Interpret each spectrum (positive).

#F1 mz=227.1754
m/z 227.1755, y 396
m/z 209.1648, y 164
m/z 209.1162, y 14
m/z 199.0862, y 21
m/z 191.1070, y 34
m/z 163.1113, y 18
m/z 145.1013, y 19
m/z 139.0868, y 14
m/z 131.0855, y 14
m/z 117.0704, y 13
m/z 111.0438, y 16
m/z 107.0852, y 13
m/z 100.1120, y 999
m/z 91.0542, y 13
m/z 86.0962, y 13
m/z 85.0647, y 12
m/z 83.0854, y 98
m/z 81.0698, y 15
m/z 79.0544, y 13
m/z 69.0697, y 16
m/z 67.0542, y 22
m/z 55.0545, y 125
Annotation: Best ion formula, uncertain: C12H23N2O2+. May be an in-source fragment. Confidence 0.86. It comes off at 3.9 min.
Annotated peaks: 55.0545 = C4H7+; 83.0854 = C6H11+; 100.1120 = C6H14N+; 209.1648 = C12H21N2O+; 227.1755 = C12H23N2O2+ precursor

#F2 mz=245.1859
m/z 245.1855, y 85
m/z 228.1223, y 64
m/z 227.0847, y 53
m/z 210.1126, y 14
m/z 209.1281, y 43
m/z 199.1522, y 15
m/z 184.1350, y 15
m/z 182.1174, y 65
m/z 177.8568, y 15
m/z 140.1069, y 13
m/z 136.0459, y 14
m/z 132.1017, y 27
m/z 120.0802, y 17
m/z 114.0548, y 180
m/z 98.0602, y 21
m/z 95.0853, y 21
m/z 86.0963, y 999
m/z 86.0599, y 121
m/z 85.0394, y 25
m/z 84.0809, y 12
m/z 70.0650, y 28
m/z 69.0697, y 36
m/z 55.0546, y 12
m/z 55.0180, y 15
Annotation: Formula C12H24N2O3, ion [M+H]+. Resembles Leucylleucine (NC(CC(C)C)C(=O)NC(CC(C)C)C(=O)O) but not peak for peak; possibly an isomer. The isomer H-Leu-Ile-OH (CCC(C)C(NC(=O)C(N)CC(C)C)C(=O)O) fits about as well. It comes off at 3.9 min.
Annotated peaks: 70.0650 = C4H8N+; 84.0809 = C5H10N+; 85.0394 = C3H5N2O+; 86.0963 = C5H12N+; 120.0802 = C8H10N+; 132.1017 = C6H14NO2+; 245.1855 = C12H25N2O3+ precursor

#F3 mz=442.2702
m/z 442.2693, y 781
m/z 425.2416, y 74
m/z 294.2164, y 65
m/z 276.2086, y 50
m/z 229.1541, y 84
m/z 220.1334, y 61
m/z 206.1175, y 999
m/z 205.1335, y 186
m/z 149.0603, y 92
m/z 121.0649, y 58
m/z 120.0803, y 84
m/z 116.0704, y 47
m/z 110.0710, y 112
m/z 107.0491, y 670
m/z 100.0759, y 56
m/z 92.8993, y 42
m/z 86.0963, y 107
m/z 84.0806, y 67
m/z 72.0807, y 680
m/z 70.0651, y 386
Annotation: Ion C25H36N3O4+, likely [M+H]+ of C25H35N3O4; structure open. Class: Phenols. Confidence 0.96. It comes off at 3.9 min.
Structure candidates for C25H35N3O4 [M+H]+, most likely first: 17% NCCCCN(CCCNC(=O)CCc1ccc(O)cc1)C(=O)CCc1ccc(O)cc1 (in silico); 3% O=C(CCc1ccc(O)cc1)NCCCCNCCCNC(=O)CCc1ccc(O)cc1 (in silico); 80% none of these
Annotated peaks: 70.0651 = C4H8N+; 72.0807 = C4H10N+; 84.0806 = C5H10N+; 86.0963 = C5H12N+; 100.0759 = C5H10NO+; 107.0491 = C7H7O+; 110.0710 = C5H8N3+; 116.0704 = C5H10NO2+; 120.0803 = C8H10N+; 121.0649 = C8H9O+; 149.0603 = C9H9O2+; 205.1335 = C12H17N2O+; 206.1175 = C12H16NO2+; 220.1334 = C13H18NO2+; 229.1541 = C11H21N2O3+; 294.2164 = C16H28N3O2+; 425.2416 = C25H33N2O4+; 442.2693 = C25H36N3O4+ precursor

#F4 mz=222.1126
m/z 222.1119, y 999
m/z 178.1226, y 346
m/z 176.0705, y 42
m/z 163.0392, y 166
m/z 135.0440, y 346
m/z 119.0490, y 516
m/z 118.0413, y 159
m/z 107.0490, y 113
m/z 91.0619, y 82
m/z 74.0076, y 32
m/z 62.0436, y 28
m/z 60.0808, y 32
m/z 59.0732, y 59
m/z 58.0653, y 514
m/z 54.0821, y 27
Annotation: The ion is C12H16NO3+. Confidence 1.00. It comes off at 3.9 min.
Annotated peaks: 58.0653 = C3H8N+; 60.0808 = C3H10N+; 107.0490 = C7H7O+; 118.0413 = C8H6O+•; 119.0490 = C8H7O+; 135.0440 = C8H7O2+; 163.0392 = C9H7O3+; 176.0705 = C10H10NO2+; 178.1226 = C11H16NO+; 222.1119 = C12H16NO3+ precursor

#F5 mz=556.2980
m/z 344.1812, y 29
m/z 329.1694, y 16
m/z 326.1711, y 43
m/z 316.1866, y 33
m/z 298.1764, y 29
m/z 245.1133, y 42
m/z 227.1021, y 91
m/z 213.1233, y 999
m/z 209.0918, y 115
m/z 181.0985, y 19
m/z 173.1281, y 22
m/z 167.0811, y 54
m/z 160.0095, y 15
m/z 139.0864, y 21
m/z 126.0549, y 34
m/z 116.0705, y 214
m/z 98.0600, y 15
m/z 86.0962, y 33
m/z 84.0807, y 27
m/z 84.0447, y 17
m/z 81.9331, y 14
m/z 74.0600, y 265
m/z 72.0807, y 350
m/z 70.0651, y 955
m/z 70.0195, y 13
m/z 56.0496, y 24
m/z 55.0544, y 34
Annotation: Ion C25H42N5O9+, likely [M+H]+ of C25H41N5O9; structure open. Class: Polypeptides. Confidence 0.99. It comes off at 3.9 min.
Structure candidates for C25H41N5O9 [M+H]+, most likely first: 20% CC(=O)NC(C(=O)NC(C(=O)NC(C(=O)N1CCCC1C(=O)N1CCCC1C(=O)O)C(C)C)C(C)O)C(C)O (in silico); 80% none of these
Annotated peaks: 70.0651 = C4H8N+; 72.0807 = C4H10N+; 74.0600 = C3H8NO+; 116.0705 = C5H10NO2+; 167.0811 = C8H11N2O2+; 209.0918 = C10H13N2O3+; 213.1233 = C10H17N2O3+; 227.1021 = C10H15N2O4+; 245.1133 = C10H17N2O5+; 326.1711 = C15H24N3O5+

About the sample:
Species: Mus musculus
MS platform: Q Exactive
Extract: 70% methanol
Material: feces
Genotype: heterozygous Baat knockout
Title: BAAT knockout mouse metabolome
Repository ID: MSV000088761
